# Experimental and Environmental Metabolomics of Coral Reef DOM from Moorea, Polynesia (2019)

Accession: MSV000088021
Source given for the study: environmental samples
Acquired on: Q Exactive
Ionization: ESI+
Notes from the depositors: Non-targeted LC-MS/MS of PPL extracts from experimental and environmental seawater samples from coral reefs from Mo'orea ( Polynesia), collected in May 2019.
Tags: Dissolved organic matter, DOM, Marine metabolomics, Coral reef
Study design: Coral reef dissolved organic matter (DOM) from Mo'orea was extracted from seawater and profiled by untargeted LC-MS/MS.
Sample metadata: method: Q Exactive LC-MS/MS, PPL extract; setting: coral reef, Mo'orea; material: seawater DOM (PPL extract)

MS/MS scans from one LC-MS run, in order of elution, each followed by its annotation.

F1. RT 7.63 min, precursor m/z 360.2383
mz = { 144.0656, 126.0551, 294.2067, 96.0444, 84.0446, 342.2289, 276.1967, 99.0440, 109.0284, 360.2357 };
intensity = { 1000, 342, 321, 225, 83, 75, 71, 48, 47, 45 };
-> Composition C18H34NO6+; not identified further. Estimated probability 1.00.
Fragment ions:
  84.0446 C4H6NO+
  96.0444 C5H6NO+
  99.0440 C5H7O2+
  109.0284 C6H5O2+
  126.0551 C6H8NO2+
  144.0656 C6H10NO3+
  276.1967 C17H26NO2+ (loss of CH8O4)
  294.2067 C17H28NO3+ (loss of CH6O3)
  360.2357 precursor

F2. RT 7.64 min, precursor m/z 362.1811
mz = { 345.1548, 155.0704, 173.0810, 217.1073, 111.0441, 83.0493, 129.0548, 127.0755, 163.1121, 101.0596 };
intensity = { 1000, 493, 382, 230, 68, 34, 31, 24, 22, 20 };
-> C16H28NO8+; most likely C16H24O8 as [M+NH4]+. No structure assigned. Estimated probability 0.99.
Fragment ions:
  111.0441 C6H7O2+
  155.0704 C8H11O3+
  173.0810 C8H13O4+
  217.1073 C10H17O5+
  345.1548 C16H25O8+ (loss of NH3)
Candidates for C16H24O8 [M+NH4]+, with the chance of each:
  1,4,11,14-tetraoxacycloicosane-5,10,15,20-tetrone, O=C1CCCCC(=O)OCCOC(=O)CCCCC(=O)OCCO1 0.44
  1,6,11,16-tetraoxacycloicosane-2,5,12,15-tetrone, O=C1CCC(=O)OCCCCOC(=O)CCC(=O)OCCCCO1 0.03
  something else 0.53

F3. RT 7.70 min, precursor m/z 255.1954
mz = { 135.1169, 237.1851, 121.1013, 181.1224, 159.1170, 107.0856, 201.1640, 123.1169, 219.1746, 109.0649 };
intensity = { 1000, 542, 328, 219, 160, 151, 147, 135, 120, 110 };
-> C15H27O3+; most likely C15H26O3 as [M+H]+. No structure assigned. Estimated probability 0.91.
Fragment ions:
  107.0856 C8H11+
  109.0649 C7H9O+
  121.1013 C9H13+
  123.1169 C9H15+
  135.1169 C10H15+
  159.1170 C12H15+ (loss of C3H12O3)
  181.1224 C11H17O2+ (loss of C4H10O)
  201.1640 C15H21+ (loss of 3 H2O)
  219.1746 C15H23O+ (loss of 2 H2O)
  237.1851 C15H25O2+ (loss of H2O)

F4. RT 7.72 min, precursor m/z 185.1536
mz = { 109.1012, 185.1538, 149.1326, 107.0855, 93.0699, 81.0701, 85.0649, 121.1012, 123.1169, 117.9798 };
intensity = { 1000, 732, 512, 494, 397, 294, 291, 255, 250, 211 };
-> C11H21O2+; most likely C11H20O2 as [M+H]+. No structure assigned. Estimated probability 0.88.
Fragment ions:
  81.0701 C6H9+
  85.0649 C5H9O+
  93.0699 C7H9+ (loss of C4H12O2)
  107.0855 C8H11+ (loss of C3H10O2)
  109.1012 C8H13+ (loss of C3H8O2)
  121.1012 C9H13+ (loss of C2H8O2)
  123.1169 C9H15+ (loss of C2H6O2)
  149.1326 C11H17+ (loss of 2 H2O)
  185.1538 precursor

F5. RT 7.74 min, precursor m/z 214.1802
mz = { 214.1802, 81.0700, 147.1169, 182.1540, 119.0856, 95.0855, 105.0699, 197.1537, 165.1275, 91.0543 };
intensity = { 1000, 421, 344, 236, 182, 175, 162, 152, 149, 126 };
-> Composition C12H24NO2+; not identified further. Estimated probability 1.00.
Fragment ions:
  81.0700 C6H9+
  91.0543 C7H7+
  95.0855 C7H11+
  105.0699 C8H9+
  119.0856 C9H11+ (loss of C3H13NO2)
  147.1169 C11H15+ (loss of CH9NO2)
  165.1275 C11H17O+ (loss of CH7NO)
  182.1540 C11H20NO+ (loss of CH4O)
  197.1537 C12H21O2+ (loss of NH3)
  214.1802 precursor

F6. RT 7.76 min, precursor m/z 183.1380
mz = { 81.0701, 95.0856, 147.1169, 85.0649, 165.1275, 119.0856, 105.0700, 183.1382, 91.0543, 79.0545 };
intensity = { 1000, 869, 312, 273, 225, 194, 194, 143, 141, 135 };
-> Composition C11H19O2+; not identified further. Estimated probability 1.00.
Fragment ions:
  79.0545 C6H7+
  81.0701 C6H9+
  85.0649 C5H9O+ (loss of C6H10O)
  91.0543 C7H7+ (loss of C4H12O2)
  95.0856 C7H11+ (loss of C4H8O2)
  105.0700 C8H9+ (loss of C3H10O2)
  119.0856 C9H11+ (loss of C2H8O2)
  147.1169 C11H15+ (loss of 2 H2O)
  165.1275 C11H17O+ (loss of H2O)
  183.1382 precursor

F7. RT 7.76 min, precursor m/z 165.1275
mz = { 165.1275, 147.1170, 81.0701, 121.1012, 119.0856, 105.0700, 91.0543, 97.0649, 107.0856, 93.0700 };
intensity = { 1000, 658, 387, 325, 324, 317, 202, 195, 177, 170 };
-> Composition C11H17O+; not identified further. Estimated probability 1.00.
Fragment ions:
  81.0701 C6H9+ (loss of C5H8O)
  91.0543 C7H7+ (loss of C4H10O)
  93.0700 C7H9+ (loss of C4H8O)
  97.0649 C6H9O+ (loss of C5H8)
  105.0700 C8H9+ (loss of C3H8O)
  107.0856 C8H11+ (loss of C3H6O)
  119.0856 C9H11+ (loss of C2H6O)
  121.1012 C9H13+ (loss of C2H4O)
  147.1170 C11H15+ (loss of H2O)
  165.1275 precursor

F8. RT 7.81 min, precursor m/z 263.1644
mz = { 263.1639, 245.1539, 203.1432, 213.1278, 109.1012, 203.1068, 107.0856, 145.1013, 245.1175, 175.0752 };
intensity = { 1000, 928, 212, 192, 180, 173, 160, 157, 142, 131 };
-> Level 3: related to the [M+H]+ ion of parthenolide, C=C1C(=O)OC2C1CCC(C)=CCCC1(C)OC21, with +CH2 (+14.0157 Da). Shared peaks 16, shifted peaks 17. So [M+H]+ of C16H22O3. Most simply one more CH2 (methylated form or homolog), position undetermined. Treat the relationship as a lead only.
Fragment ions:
  107.0856 C8H11+
  109.1012 C8H13+
  145.1013 C11H13+
  175.0752 C11H11O2+ (loss of C5H12O)
  203.1068 C13H15O2+ (loss of C3H8O)
  203.1432 C14H19O+ (loss of C2H4O2)
  213.1278 C15H17O+ (loss of CH6O2)
  245.1539 C16H21O2+ (loss of H2O)
  263.1639 precursor

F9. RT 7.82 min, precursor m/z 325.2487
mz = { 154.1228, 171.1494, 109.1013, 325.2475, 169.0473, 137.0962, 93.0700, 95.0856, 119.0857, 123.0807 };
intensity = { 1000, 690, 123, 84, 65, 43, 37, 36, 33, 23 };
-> C18H33N2O3+; most likely C18H32N2O3 as [M+H]+. No structure assigned. Estimated probability 0.92.
Fragment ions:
  109.1013 C8H13+
  137.0962 C9H13O+
  154.1228 C9H16NO+
  171.1494 C9H19N2O+
  325.2475 precursor

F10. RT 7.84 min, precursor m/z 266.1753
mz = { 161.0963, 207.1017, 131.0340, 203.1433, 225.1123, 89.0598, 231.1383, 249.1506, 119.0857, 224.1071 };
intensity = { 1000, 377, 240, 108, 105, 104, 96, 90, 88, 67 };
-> Composition C15H24NO3+; not identified further. Estimated probability 1.00.
Fragment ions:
  119.0857 C9H11+
  161.0963 C11H13O+
  203.1433 C14H19O+ (loss of CH5NO2)
  207.1017 C12H15O3+ (loss of C3H9N)
  231.1383 C15H19O2+ (loss of H2O + NH3)

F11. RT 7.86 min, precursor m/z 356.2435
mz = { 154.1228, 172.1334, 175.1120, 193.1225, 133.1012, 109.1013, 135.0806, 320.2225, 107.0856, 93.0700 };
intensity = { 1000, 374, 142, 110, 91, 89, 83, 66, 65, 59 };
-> C19H34NO5+; most likely C19H33NO5 as [M+H]+. No structure assigned. Estimated probability 0.95.
Fragment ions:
  93.0700 C7H9+
  107.0856 C8H11+
  109.1013 C8H13+
  133.1012 C10H13+
  135.0806 C9H11O+
  154.1228 C9H16NO+
  172.1334 C9H18NO2+
  175.1120 C12H15O+
  193.1225 C12H17O2+
  320.2225 C19H30NO3+ (loss of 2 H2O)

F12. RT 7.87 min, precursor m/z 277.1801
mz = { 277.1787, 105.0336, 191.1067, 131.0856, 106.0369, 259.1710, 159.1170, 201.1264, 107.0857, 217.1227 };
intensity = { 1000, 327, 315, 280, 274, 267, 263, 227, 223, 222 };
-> Composition C17H25O3+; not identified further. Estimated probability 1.00.
Fragment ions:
  105.0336 C7H5O+
  107.0857 C8H11+
  131.0856 C10H11+
  159.1170 C12H15+
  191.1067 C12H15O2+ (loss of C5H10O)
  217.1227 C14H17O2+ (loss of C3H8O)
  277.1787 precursor

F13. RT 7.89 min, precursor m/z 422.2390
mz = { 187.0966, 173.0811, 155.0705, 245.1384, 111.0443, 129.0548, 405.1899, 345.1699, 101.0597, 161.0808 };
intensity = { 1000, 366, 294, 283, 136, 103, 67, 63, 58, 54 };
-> C19H36NO9+; most likely C19H32O9 as [M+NH4]+. No structure assigned. Estimated probability 0.95.
Fragment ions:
  101.0597 C5H9O2+
  111.0443 C6H7O2+
  129.0548 C6H9O3+
  155.0705 C8H11O3+
  161.0808 C7H13O4+
  173.0811 C8H13O4+
  187.0966 C9H15O4+
  245.1384 C12H21O5+

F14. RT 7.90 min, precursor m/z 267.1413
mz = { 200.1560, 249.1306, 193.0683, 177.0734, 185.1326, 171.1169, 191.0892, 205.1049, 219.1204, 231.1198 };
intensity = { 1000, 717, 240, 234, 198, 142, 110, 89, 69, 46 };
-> Composition C15H23O2S+; not identified further. Estimated probability 0.97.
Fragment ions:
  171.1169 C13H15+ (loss of C2H8O2S)
  177.0734 C11H13S+ (loss of C4H10O2)
  185.1326 C14H17+ (loss of CH6O2S)
  191.0892 C12H15S+ (loss of C3H8O2)
  193.0683 C11H13OS+ (loss of C4H10O)
  200.1560 C15H20+•
  205.1049 C13H17S+ (loss of C2H6O2)
  219.1204 C14H19S+ (loss of CH4O2)
  231.1198 C15H19S+ (loss of 2 H2O)
  249.1306 C15H21OS+ (loss of H2O)

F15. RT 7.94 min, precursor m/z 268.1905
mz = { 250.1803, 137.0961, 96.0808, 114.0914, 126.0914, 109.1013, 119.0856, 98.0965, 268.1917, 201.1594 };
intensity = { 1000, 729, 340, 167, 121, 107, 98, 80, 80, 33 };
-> Composition C15H26NO3+; not identified further. Estimated probability 1.00.
Fragment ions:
  96.0808 C6H10N+
  98.0965 C6H12N+
  109.1013 C8H13+
  114.0914 C6H12NO+
  119.0856 C9H11+
  126.0914 C7H12NO+
  137.0961 C9H13O+
  250.1803 C15H24NO2+ (loss of H2O)
  268.1917 precursor
Candidates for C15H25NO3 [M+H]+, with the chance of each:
  2-[1-[(2-oxoazepan-1-yl)methyl]cyclohexyl]acetic acid, O=C(O)CC1(CN2CCCCCC2=O)CCCCC1 0.25
  something else 0.75

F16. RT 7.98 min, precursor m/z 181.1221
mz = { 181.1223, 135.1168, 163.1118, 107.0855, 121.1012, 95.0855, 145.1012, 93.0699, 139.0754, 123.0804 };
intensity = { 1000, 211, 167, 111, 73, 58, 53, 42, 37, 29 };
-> C11H16O2, seen as [M+H]+. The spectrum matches Dihydroactinidiolide, CC1(C)CCCC2(C)OC(=O)C=C12 (MSI level 2).
Fragment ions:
  93.0699 C7H9+ (loss of C4H8O2)
  95.0855 C7H11+ (loss of C4H6O2)
  107.0855 C8H11+ (loss of C3H6O2)
  121.1012 C9H13+ (loss of C2H4O2)
  123.0804 C8H11O+ (loss of C3H6O)
  135.1168 C10H15+ (loss of CH2O2)
  139.0754 C8H11O2+ (loss of C3H6)
  145.1012 C11H13+ (loss of 2 H2O)
  163.1118 C11H15O+ (loss of H2O)
  181.1223 precursor

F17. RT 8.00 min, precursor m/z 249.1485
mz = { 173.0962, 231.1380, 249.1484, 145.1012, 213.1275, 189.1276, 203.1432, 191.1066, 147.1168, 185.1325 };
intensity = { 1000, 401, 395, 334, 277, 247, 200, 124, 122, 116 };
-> C15H21O3+; most likely C15H20O3 as [M+H]+. No structure assigned. Estimated probability 0.89.
Fragment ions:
  145.1012 C11H13+
  147.1168 C11H15+
  173.0962 C12H13O+ (loss of C3H8O2)
  185.1325 C14H17+ (loss of CH2O2 + H2O)
  189.1276 C13H17O+ (loss of C2H4O2)
  191.1066 C12H15O2+ (loss of C3H6O)
  203.1432 C14H19O+ (loss of CH2O2)
  213.1275 C15H17O+ (loss of 2 H2O)
  231.1380 C15H19O2+ (loss of H2O)
  249.1484 precursor

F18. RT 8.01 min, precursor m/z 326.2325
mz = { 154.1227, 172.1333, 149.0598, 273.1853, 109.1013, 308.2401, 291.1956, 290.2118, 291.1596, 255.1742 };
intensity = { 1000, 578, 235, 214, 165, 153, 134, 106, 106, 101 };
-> Composition C18H32NO4+; not identified further. Estimated probability 1.00.
Fragment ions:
  109.1013 C8H13+
  149.0598 C9H9O2+
  154.1227 C9H16NO+
  172.1333 C9H18NO2+
  255.1742 C18H23O+ (loss of H9NO3)
  273.1853 C18H25O2+ (loss of 2 H2O + NH3)
  290.2118 C18H28NO2+ (loss of 2 H2O)
  291.1956 C18H27O3+ (loss of H2O + NH3)

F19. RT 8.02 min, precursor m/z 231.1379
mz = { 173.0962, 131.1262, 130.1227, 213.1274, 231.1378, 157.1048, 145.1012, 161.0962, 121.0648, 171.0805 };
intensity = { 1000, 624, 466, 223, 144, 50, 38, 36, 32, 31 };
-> Composition C15H19O2+; not identified further. Estimated probability 1.00.
Fragment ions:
  173.0962 C12H13O+ (loss of C3H6O)
  213.1274 C15H17O+ (loss of H2O)
  231.1378 precursor

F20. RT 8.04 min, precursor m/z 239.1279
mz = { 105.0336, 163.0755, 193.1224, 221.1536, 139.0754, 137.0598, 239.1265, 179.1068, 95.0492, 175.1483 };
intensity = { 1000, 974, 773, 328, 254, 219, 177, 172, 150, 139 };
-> C13H19O4+; most likely C13H18O4 as [M+H]+. No structure assigned. Estimated probability 0.83.
Fragment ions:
  95.0492 C6H7O+
  105.0336 C7H5O+
  137.0598 C8H9O2+
  139.0754 C8H11O2+
  163.0755 C10H11O2+ (loss of C3H8O2)
  179.1068 C11H15O2+ (loss of C2H4O2)
  193.1224 C12H17O2+ (loss of CH2O2)
  239.1265 precursor

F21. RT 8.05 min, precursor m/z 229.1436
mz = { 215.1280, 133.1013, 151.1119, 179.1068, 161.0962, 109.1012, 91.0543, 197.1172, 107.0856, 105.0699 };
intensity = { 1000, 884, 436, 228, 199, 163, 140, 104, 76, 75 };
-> C12H21O4+; most likely C12H20O4 as [M+H]+. No structure assigned. Estimated probability 0.99.
Fragment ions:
  91.0543 C7H7+
  105.0699 C8H9+
  107.0856 C8H11+
  109.1012 C8H13+
  133.1013 C10H13+ (loss of C2H8O4)
  151.1119 C10H15O+ (loss of C2H6O3)
  161.0962 C11H13O+ (loss of CH8O3)
  179.1068 C11H15O2+ (loss of CH6O2)
  197.1172 C11H17O3+ (loss of CH4O)
  215.1280 C11H19O4+ (loss of CH2)

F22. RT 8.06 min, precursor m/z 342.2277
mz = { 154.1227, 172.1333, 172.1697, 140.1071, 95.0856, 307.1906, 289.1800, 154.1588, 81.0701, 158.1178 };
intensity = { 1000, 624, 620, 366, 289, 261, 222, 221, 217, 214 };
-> Composition C18H32NO5+; not identified further. Estimated probability 0.99.
Fragment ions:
  81.0701 C6H9+
  95.0856 C7H11+
  140.1071 C8H14NO+
  154.1227 C9H16NO+
  154.1588 C10H20N+
  158.1178 C8H16NO2+
  172.1333 C9H18NO2+
  172.1697 C10H22NO+
  289.1800 C18H25O3+ (loss of 2 H2O + NH3)
  307.1906 C18H27O4+ (loss of H2O + NH3)

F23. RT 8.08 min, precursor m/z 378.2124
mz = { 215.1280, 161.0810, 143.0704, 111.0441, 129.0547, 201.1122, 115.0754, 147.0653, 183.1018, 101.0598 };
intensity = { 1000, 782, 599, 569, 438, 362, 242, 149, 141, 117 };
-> C17H32NO8+; most likely C17H28O8 as [M+NH4]+. No structure assigned. Class: Carboxylic acids and derivatives. Estimated probability 1.00.
Fragment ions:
  101.0598 C5H9O2+
  111.0441 C6H7O2+
  115.0754 C6H11O2+
  129.0547 C6H9O3+
  143.0704 C7H11O3+
  147.0653 C6H11O4+
  161.0810 C7H13O4+
  183.1018 C10H15O3+
  201.1122 C10H17O4+
  215.1280 C11H19O4+
Candidates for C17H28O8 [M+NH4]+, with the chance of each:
  COC(=O)CCCCC(=O)OCCCCOC(=O)CCCCC(=O)O (in silico) 0.07
  O=C(O)CCCCCC(=O)OCCCCOC(=O)CCCCC(=O)O (in silico) 0.04
  something else 0.89

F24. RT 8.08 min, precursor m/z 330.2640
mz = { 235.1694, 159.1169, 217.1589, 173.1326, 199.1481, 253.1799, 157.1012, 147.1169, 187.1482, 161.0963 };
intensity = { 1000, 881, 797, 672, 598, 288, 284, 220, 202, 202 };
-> C18H36NO4+; most likely C18H32O4 as [M+NH4]+. No structure assigned. Estimated probability 0.90.
Fragment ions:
  147.1169 C11H15+
  157.1012 C12H13+
  159.1169 C12H15+
  161.0963 C11H13O+
  173.1326 C13H17+
  199.1481 C15H19+
  217.1589 C15H21O+
  235.1694 C15H23O2+ (loss of C3H13NO2)
  253.1799 C15H25O3+ (loss of C3H11NO)

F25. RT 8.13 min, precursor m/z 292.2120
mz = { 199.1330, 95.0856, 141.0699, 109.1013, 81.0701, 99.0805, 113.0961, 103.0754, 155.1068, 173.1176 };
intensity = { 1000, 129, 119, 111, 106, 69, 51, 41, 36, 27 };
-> C14H30NO5+; most likely C14H26O5 as [M+NH4]+. No structure assigned. Class: Fatty Acyls. Estimated probability 0.91.
Fragment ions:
  81.0701 C6H9+
  95.0856 C7H11+
  99.0805 C6H11O+
  103.0754 C5H11O2+
  109.1013 C8H13+
  113.0961 C7H13O+
  141.0699 C11H9+
  199.1330 C11H19O3+ (loss of C3H11NO2)
Candidates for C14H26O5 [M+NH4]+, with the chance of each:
  COCCOCCOC(=O)CCCCCCC(C)=O (in silico) 0.12
  something else 0.88

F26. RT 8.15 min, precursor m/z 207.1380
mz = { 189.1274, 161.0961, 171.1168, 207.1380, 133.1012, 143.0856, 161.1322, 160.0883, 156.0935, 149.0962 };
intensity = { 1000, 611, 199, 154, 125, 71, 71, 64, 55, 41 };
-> Composition C13H19O2+; not identified further. Estimated probability 1.00.
Fragment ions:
  133.1012 C10H13+ (loss of C3H6O2)
  143.0856 C11H11+ (loss of C2H8O2)
  149.0962 C10H13O+ (loss of C3H6O)
  161.0961 C11H13O+ (loss of C2H6O)
  161.1322 C12H17+ (loss of CH2O2)
  171.1168 C13H15+ (loss of 2 H2O)
  189.1274 C13H17O+ (loss of H2O)
  207.1380 precursor

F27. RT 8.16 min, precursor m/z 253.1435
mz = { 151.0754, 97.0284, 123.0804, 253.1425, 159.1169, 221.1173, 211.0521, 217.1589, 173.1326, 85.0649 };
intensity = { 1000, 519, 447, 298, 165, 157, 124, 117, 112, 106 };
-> Composition C14H21O4+; not identified further. Estimated probability 0.99.
Fragment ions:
  85.0649 C5H9O+
  97.0284 C5H5O2+
  123.0804 C8H11O+
  151.0754 C9H11O2+
  159.1169 C12H15+ (loss of C2H6O4)
  173.1326 C13H17+ (loss of CH4O4)
  221.1173 C13H17O3+ (loss of CH4O)
  253.1425 precursor

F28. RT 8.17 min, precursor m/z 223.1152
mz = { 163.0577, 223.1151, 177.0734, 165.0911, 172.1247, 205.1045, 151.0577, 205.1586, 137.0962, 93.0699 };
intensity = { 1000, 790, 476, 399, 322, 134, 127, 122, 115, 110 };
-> Composition C13H19OS+; not identified further. Estimated probability 0.97.
Fragment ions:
  93.0699 C7H9+
  137.0962 C9H13O+ (loss of C4H6S)
  151.0577 C9H11S+ (loss of C4H8O)
  163.0577 C10H11S+ (loss of C3H8O)
  172.1247 C13H16+•
  177.0734 C11H13S+ (loss of C2H6O)
  205.1045 C13H17S+ (loss of H2O)
  223.1151 precursor

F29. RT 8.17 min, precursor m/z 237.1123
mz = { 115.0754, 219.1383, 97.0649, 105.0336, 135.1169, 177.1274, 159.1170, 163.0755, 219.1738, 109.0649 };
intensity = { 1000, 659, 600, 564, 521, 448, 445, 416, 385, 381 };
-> C13H17O4+; most likely C13H16O4 as [M+H]+. No structure assigned. Class: Benzene and substituted derivatives. Estimated probability 0.94.
Fragment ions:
  97.0649 C6H9O+
  105.0336 C7H5O+
  109.0649 C7H9O+
  115.0754 C6H11O2+
  135.1169 C10H15+
  159.1170 C12H15+ (loss of CH2O4)
  163.0755 C10H11O2+ (loss of C3H6O2)

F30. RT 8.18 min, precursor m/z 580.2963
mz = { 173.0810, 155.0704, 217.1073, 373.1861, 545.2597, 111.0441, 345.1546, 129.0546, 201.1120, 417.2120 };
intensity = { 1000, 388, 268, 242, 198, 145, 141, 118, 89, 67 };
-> C26H46NO13+; most likely C26H42O13 as [M+NH4]+. No structure assigned. Estimated probability 0.97.
Fragment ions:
  111.0441 C6H7O2+
  129.0546 C6H9O3+
  155.0704 C8H11O3+
  173.0810 C8H13O4+
  201.1120 C10H17O4+
  217.1073 C10H17O5+
  345.1546 C16H25O8+
  373.1861 C18H29O8+
  417.2120 C20H33O9+
  545.2597 C26H41O12+ (loss of H2O + NH3)

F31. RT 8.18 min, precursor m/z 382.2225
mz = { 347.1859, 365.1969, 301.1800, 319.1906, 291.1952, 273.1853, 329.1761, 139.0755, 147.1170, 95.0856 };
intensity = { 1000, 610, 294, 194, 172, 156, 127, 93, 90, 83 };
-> C20H32NO6+; most likely C20H28O6 as [M+NH4]+. No structure assigned. Estimated probability 0.96.
Fragment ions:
  95.0856 C7H11+
  139.0755 C8H11O2+
  147.1170 C11H15+
  273.1853 C18H25O2+
  291.1952 C18H27O3+ (loss of C2H5NO3)
  301.1800 C19H25O3+ (loss of CH7NO3)
  319.1906 C19H27O4+ (loss of CH5NO2)
  347.1859 C20H27O5+ (loss of H2O + NH3)
  365.1969 C20H29O6+ (loss of NH3)

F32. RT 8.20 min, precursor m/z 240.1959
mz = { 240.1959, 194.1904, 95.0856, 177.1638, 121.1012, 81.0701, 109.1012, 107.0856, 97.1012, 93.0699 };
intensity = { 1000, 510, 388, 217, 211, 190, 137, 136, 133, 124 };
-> Composition C14H26NO2+; not identified further. Estimated probability 1.00.
Fragment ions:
  81.0701 C6H9+
  93.0699 C7H9+
  95.0856 C7H11+
  97.1012 C7H13+
  107.0856 C8H11+
  109.1012 C8H13+
  121.1012 C9H13+
  177.1638 C13H21+ (loss of CH5NO2)
  194.1904 C13H24N+ (loss of CH2O2)
  240.1959 precursor

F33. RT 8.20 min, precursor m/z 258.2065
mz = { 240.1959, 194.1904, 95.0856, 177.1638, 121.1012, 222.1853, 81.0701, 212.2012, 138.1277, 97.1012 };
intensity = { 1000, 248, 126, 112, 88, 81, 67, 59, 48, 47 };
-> C14H28NO3+; most likely C14H27NO3 as [M+H]+. No structure assigned. Estimated probability 1.00.
Fragment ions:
  81.0701 C6H9+
  95.0856 C7H11+
  97.1012 C7H13+
  121.1012 C9H13+
  138.1277 C9H16N+
  177.1638 C13H21+ (loss of CH7NO3)
  194.1904 C13H24N+ (loss of CH2O2 + H2O)
  212.2012 C13H26NO+ (loss of CH2O2)
  222.1853 C14H24NO+ (loss of 2 H2O)
  240.1959 C14H26NO2+ (loss of H2O)
Candidates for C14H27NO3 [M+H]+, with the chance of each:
  14-amino-14-oxotetradecanoic acid, NC(=O)CCCCCCCCCCCCC(=O)O (in silico) 0.12
  14-amino-7-oxotetradecanoic acid, NCCCCCCCC(=O)CCCCCC(=O)O 0.06
  something else 0.82

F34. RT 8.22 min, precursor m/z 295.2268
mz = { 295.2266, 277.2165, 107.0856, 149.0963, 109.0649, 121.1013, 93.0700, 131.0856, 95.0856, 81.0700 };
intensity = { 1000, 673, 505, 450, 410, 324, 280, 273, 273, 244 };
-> Composition C18H31O3+; not identified further. Estimated probability 1.00.
Fragment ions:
  81.0700 C6H9+
  93.0700 C7H9+
  95.0856 C7H11+
  107.0856 C8H11+
  109.0649 C7H9O+
  121.1013 C9H13+
  131.0856 C10H11+
  149.0963 C10H13O+
  277.2165 C18H29O2+ (loss of H2O)
  295.2266 precursor

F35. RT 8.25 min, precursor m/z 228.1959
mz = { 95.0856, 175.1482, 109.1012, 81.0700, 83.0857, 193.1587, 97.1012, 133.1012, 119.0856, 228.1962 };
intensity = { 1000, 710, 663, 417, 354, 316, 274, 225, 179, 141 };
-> Composition C13H26NO2+; not identified further. Class: Fatty Acyls. Estimated probability 1.00.
Fragment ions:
  81.0700 C6H9+
  83.0857 C6H11+
  95.0856 C7H11+
  97.1012 C7H13+
  109.1012 C8H13+
  119.0856 C9H11+
  133.1012 C10H13+ (loss of C3H13NO2)
  175.1482 C13H19+ (loss of 2 H2O + NH3)
  193.1587 C13H21O+ (loss of H2O + NH3)
  228.1962 precursor

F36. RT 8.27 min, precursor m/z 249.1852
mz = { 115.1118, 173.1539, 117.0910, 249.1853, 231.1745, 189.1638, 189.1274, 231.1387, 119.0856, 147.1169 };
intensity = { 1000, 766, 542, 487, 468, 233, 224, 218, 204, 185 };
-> Composition C16H25O2+; not identified further. Estimated probability 0.98.
Fragment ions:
  115.1118 C7H15O+
  117.0910 C6H13O2+
  119.0856 C9H11+
  147.1169 C11H15+
  173.1539 C10H21O2+ (loss of C6H4)
  189.1274 C13H17O+ (loss of C3H8O)
  189.1638 C14H21+ (loss of C2H4O2)
  231.1745 C16H23O+ (loss of H2O)
  249.1853 precursor

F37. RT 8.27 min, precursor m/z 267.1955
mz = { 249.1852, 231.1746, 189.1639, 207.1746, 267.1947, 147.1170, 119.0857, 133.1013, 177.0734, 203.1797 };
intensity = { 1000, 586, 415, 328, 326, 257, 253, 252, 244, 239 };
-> C16H27O3+; most likely C16H26O3 as [M+H]+. No structure assigned. Estimated probability 0.88.
Fragment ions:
  119.0857 C9H11+
  133.1013 C10H13+
  147.1170 C11H15+
  189.1639 C14H21+ (loss of C2H6O3)
  203.1797 C15H23+ (loss of CH2O2 + H2O)
  207.1746 C14H23O+ (loss of C2H4O2)
  231.1746 C16H23O+ (loss of 2 H2O)
  249.1852 C16H25O2+ (loss of H2O)
  267.1947 precursor

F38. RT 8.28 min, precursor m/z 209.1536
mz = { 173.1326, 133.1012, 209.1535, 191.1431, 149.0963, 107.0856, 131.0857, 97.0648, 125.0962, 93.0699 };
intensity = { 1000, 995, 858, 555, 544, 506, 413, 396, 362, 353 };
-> Composition C13H21O2+; not identified further. Estimated probability 1.00.
Fragment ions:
  93.0699 C7H9+
  97.0648 C6H9O+
  107.0856 C8H11+
  125.0962 C8H13O+ (loss of C5H8O)
  131.0857 C10H11+ (loss of C3H10O2)
  133.1012 C10H13+ (loss of C3H8O2)
  149.0963 C10H13O+ (loss of C3H8O)
  173.1326 C13H17+ (loss of 2 H2O)
  191.1431 C13H19O+ (loss of H2O)
  209.1535 precursor
